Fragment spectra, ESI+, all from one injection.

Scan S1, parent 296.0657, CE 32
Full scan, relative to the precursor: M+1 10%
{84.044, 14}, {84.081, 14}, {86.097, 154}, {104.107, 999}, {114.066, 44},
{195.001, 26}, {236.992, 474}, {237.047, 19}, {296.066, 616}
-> Glycero-3-phosphocholine, C[N+](C)(C)CCOP(=O)([O-])OCC(O)CO; C8H20NO6P, [M+K]+. No standard was run. Estimated probability 0.95. Eluted at 0.7 min.
Peak assignments: 86.097 C5H12N+; 104.107 C5H14NO+ choline; 236.992 C5H11KO6P+ from *CCOP(=O)([O-])OCC(O)CO; 296.066 precursor
Possible structures for C8H20NO6P [M+K]+ (probability): Glycero-3-phosphocholine, C[N+](C)(C)CCOP(=O)([O-])OCC(O)CO 95%; something else 5%

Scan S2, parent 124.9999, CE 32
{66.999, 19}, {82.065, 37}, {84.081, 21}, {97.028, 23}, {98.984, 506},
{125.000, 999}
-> Composition C2H6O4P+; not identified further. Possibly formed in the source. Estimated probability 1.00. Eluted at 0.7 min.
Peak assignments: 98.984 H4O4P+; 125.000 precursor

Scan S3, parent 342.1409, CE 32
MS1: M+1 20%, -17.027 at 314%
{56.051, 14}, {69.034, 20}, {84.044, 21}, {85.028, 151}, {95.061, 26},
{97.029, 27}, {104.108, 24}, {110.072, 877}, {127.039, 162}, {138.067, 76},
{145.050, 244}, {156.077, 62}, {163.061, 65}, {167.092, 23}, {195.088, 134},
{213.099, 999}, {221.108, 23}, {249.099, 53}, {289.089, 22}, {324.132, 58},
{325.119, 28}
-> Ion C13H20N5O6+, likely [M+H]+ of C13H19N5O6; structure open. Estimated probability 1.00. Eluted at 0.7 min.
Peak assignments: 85.028 C4H5O2+; 110.072 C5H8N3+; 127.039 C6H7O3+; 156.077 C6H10N3O2+; 195.088 C8H11N4O2+; 213.099 C8H13N4O3+; 324.132 C13H18N5O5+
Possible structures for C13H19N5O6 [M+H]+ (probability): NC(CCC(=O)NC(Cc1cnc[nH]1)C(=O)NCC(=O)O)C(=O)O (in silico) 22%; something else 78%

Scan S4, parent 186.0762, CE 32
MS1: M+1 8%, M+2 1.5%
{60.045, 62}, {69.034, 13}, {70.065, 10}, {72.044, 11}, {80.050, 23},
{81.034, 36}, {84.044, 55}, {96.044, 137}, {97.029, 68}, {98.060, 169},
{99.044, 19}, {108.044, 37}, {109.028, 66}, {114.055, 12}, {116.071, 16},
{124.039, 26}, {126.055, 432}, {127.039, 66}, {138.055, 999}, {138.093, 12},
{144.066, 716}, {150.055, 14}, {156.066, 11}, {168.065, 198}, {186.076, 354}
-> Composition C8H12NO4+; not identified further. Possibly formed in the source. Estimated probability 1.00. Eluted at 0.7 min.
Peak assignments: 60.045 C2H6NO+; 84.044 C4H6NO+; 96.044 C5H6NO+; 97.029 C5H5O2+; 98.060 C5H8NO+; 109.028 C6H5O2+; 126.055 C6H8NO2+; 127.039 C6H7O3+; 138.055 C7H8NO2+; 144.066 C6H10NO3+; 168.065 C8H10NO3+; 186.076 precursor

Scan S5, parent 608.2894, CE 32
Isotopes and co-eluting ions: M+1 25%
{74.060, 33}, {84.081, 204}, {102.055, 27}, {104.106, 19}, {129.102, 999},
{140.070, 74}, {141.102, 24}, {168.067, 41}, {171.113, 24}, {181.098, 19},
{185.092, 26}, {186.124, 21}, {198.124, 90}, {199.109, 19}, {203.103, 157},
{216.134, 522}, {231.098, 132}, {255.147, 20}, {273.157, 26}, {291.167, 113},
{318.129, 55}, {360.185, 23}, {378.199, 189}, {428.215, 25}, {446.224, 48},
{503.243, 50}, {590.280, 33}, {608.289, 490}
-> Ion C23H42N7O12+, likely [M+H]+ of C23H41N7O12; structure open. Estimated probability 0.99. Eluted at 0.7 min.
Peak assignments: 84.081 C5H10N+; 129.102 C6H13N2O+; 140.070 C7H10NO2+; 198.124 C9H16N3O2+; 203.103 C8H15N2O4+; 216.134 C9H18N3O3+; 231.098 C9H15N2O5+; 291.167 C11H23N4O5+; 378.199 C14H28N5O7+; 608.289 precursor

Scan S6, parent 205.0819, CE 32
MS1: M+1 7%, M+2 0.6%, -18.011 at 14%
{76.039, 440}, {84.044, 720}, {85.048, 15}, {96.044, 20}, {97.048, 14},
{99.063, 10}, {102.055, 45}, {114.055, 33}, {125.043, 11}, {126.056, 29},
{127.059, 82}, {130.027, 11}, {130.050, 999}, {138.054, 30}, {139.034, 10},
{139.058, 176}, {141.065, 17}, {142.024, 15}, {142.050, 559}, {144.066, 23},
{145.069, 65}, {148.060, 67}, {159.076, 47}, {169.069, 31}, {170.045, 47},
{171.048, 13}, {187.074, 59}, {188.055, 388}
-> Ion C7H13N2O5+, likely [M+H]+ of C7H12N2O5; structure open. Class: Carboxylic acids and derivatives. Estimated probability 0.99. Eluted at 0.7 min.
Peak assignments: 76.039 C2H6NO2+; 84.044 C4H6NO+; 102.055 C4H8NO2+; 130.050 C5H8NO3+; 142.050 C6H8NO3+; 148.060 C5H10NO4+; 159.076 C6H11N2O3+; 170.045 C7H8NO4+; 188.055 C7H10NO5+
Possible structures for C7H12N2O5 [M+H]+ (probability): Glutamylglycine, NC(CCC(=O)NCC(=O)O)C(=O)O 24%; glycyl-glutamate, NCC(=O)NC(CCC(=O)O)C(=O)O 9%; something else 67%

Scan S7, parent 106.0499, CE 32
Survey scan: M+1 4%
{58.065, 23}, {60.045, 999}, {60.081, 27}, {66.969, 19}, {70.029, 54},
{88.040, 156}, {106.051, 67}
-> Composition C3H8NO3+; not identified further. Class: Carboxylic acids and derivatives. Estimated probability 1.00. Eluted at 0.7 min.
Peak assignments: 60.045 C2H6NO+; 70.029 C3H4NO+; 88.040 C3H6NO2+; 106.051 precursor

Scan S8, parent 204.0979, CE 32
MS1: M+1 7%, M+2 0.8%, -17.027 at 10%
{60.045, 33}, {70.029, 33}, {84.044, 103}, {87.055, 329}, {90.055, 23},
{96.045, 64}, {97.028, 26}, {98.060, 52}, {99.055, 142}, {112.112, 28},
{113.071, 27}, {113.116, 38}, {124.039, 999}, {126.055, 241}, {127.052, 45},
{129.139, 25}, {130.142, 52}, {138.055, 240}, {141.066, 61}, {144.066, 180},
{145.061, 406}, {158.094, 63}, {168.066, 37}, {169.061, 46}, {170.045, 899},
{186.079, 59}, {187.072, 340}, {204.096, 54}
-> Ion C7H14N3O4+, likely [M+H]+ of C7H13N3O4; structure open. Estimated probability 1.00. Eluted at 0.7 min.
Peak assignments: 84.044 C4H6NO+; 87.055 C3H7N2O+; 96.045 C5H6NO+; 98.060 C5H8NO+; 99.055 C4H7N2O+; 124.039 C6H6NO2+; 126.055 C6H8NO2+; 141.066 C6H9N2O2+; 144.066 C6H10NO3+; 145.061 C5H9N2O3+; 169.061 C7H9N2O3+; 187.072 C7H11N2O4+; 204.096 precursor
Possible structures for C7H13N3O4 [M+H]+ (probability): Asn-Ala, CC(NC(=O)C(N)CC(N)=O)C(=O)O 54%; something else 46%

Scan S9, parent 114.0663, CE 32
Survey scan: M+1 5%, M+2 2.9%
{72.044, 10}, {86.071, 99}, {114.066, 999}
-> Composition C4H8N3O+; not identified further. Possibly formed in the source. Estimated probability 1.00. Eluted at 0.7 min.
Peak assignments: 72.044 C3H6NO+; 86.071 C3H8N3+; 114.066 precursor

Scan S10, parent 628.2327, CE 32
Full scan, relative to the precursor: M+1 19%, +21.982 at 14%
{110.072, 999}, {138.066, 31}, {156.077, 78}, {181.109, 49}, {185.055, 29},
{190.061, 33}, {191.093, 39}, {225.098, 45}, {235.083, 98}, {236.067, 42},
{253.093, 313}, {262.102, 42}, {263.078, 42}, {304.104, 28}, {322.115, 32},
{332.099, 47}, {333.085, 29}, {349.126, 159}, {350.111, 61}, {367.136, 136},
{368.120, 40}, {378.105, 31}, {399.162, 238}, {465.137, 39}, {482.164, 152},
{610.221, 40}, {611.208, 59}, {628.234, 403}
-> Ion C23H34N9O12+, likely [M+H]+ of C23H33N9O12; structure open. Estimated probability 1.00. Eluted at 0.7 min.
Peak assignments: 110.072 C5H8N3+; 156.077 C6H10N3O2+; 181.109 C8H13N4O+; 225.098 C9H13N4O3+; 235.083 C10H11N4O3+; 236.067 C10H10N3O4+; 253.093 C10H13N4O4+; 263.078 C11H11N4O4+; 349.126 C14H17N6O5+; 482.164 C18H24N7O9+; 611.208 C23H31N8O12+; 628.234 precursor
Possible structures for C23H33N9O12 [M+H]+ (probability): NC(=O)CCC(NC(=O)C(CC(=O)O)NC(=O)C(Cc1cnc[nH]1)NC(=O)C(CC(=O)O)NC(=O)C(N)CC(N)=O)C(=O)O (in silico) 15%; something else 85%

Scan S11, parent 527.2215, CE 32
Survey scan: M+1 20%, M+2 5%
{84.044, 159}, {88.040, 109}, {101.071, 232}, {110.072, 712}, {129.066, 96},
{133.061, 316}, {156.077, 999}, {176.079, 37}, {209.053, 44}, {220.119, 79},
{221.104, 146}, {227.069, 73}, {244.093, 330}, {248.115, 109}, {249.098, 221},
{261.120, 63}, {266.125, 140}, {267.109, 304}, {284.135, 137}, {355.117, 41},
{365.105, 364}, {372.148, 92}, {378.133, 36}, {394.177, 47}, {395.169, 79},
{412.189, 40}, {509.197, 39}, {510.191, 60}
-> Ion C20H31N8O9+, likely [M+H]+ of C20H30N8O9; structure open. Estimated probability 1.00. Eluted at 0.7 min.
Peak assignments: 84.044 C4H6NO+; 88.040 C3H6NO2+; 101.071 C4H9N2O+; 110.072 C5H8N3+; 129.066 C5H9N2O2+; 133.061 C4H9N2O3+; 156.077 C6H10N3O2+; 221.104 C10H13N4O2+; 244.093 C9H14N3O5+; 248.115 C11H14N5O2+; 249.098 C11H13N4O3+; 266.125 C11H16N5O3+; 365.105 C10H17N6O9+; 372.148 C9H22N7O9+
Possible structures for C20H30N8O9 [M+H]+ (probability): NC(=O)CCC(NC(=O)C(N)CC(=O)O)C(=O)NC(CCC(N)=O)C(=O)NC(Cc1cnc[nH]1)C(=O)O (in silico) 18%; something else 82%

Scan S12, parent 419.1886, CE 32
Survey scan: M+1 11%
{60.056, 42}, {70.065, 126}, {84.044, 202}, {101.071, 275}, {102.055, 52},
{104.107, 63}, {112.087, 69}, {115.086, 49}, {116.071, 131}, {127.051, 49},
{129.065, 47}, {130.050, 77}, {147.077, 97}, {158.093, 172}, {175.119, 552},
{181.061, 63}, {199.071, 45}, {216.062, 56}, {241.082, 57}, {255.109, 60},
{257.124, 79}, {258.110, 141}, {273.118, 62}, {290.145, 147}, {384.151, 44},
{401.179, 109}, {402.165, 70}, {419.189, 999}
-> Ion C15H27N6O8+, likely [M+H]+ of C15H26N6O8; structure open. Estimated probability 0.94. Eluted at 0.7 min.
Peak assignments: 70.065 C4H8N+; 84.044 C4H6NO+; 101.071 C4H9N2O+; 102.055 C4H8NO2+; 104.107 C5H14NO+; 112.087 C5H10N3+; 115.086 C5H11N2O+; 116.071 C5H10NO2+; 129.065 C5H9N2O2+; 130.050 C5H8NO3+; 147.077 C5H11N2O3+; 158.093 C6H12N3O2+; 175.119 C6H15N4O2+; 181.061 C8H9N2O3+; 199.071 C8H11N2O4+; 216.062 C7H10N3O5+; 241.082 C10H13N2O5+; 255.109 C10H15N4O4+; 290.145 C10H20N5O5+; 384.151 C15H22N5O7+; 401.179 C15H25N6O7+; 419.189 precursor
Possible structures for C15H26N6O8 [M+H]+ (probability): Pinealon, NC(N)=NCCCC(NC(=O)C(CC(=O)O)NC(=O)C(N)CCC(=O)O)C(=O)O 28%; something else 72%

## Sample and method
Organism or sample type: Homo sapiens
Acquired on: Thermo Q Exactive HF-X Orbitrap
This injection: clinical group: low semen quality; material: seminal plasma; birth outcome: Live birth; chromatography: Reversed phase; Acquity UPLC HSS T3 C18 (100 x 2.1mm, 1.8um)
Project: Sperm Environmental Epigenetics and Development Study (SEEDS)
